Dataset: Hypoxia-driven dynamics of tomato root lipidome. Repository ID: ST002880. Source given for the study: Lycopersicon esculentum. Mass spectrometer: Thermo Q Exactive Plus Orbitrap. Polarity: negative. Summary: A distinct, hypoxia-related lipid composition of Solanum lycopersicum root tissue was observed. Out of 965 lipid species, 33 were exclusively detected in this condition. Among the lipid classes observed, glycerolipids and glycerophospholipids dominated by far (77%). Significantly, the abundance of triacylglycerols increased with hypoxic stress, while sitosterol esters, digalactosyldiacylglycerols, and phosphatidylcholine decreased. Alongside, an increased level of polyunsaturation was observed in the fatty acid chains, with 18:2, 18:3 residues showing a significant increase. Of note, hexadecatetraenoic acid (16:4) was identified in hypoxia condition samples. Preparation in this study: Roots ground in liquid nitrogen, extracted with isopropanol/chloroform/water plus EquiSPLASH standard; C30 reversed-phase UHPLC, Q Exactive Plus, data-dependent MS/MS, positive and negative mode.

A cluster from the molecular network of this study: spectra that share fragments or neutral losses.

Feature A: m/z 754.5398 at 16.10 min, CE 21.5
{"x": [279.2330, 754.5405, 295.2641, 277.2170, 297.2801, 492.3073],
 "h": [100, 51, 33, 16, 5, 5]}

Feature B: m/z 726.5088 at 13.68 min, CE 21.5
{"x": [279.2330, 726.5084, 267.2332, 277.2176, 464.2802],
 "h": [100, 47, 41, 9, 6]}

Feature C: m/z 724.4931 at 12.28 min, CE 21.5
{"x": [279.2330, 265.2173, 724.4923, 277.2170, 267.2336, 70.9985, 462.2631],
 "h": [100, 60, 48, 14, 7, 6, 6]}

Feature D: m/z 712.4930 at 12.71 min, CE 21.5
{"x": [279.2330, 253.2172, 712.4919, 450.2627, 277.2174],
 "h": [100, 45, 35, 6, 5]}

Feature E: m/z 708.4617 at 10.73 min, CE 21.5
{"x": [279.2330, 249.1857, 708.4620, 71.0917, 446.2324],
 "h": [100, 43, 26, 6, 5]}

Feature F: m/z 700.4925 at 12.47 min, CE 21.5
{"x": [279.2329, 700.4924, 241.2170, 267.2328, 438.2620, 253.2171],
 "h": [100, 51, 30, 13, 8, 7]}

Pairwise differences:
B = D +CH2 (14.0158)
A = D +C3H6 (42.0468)
C = D +C (12.0001)
C = F +C2 (24.0007)
C = E +CH4 (16.0314)

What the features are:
D: Likely formula C39H72NO8P ([M-H]-, ion C39H71NO8P-). Likely class: Glycerophospholipids.
B: Likely formula C40H74NO8P ([M-H]-, ion C40H73NO8P-). Likely class: Glycerophospholipids.
A: Likely formula C42H78NO8P ([M-H]-, ion C42H77NO8P-). Likely class: Glycerophospholipids.
C: Likely formula C40H72NO8P ([M-H]-, ion C40H71NO8P-). Likely class: Glycerophospholipids.
F: Assigned ions: 279.2329 C18H31O2-, 267.2328 C17H31O2-, 241.2170 C15H29O2-. Level 3: PE 15:0_18:2 | C38H72NO8P | [M-H]-.
E: Likely formula C39H68NO8P ([M-H]-, ion C39H67NO8P-). Likely class: Glycerophospholipids.
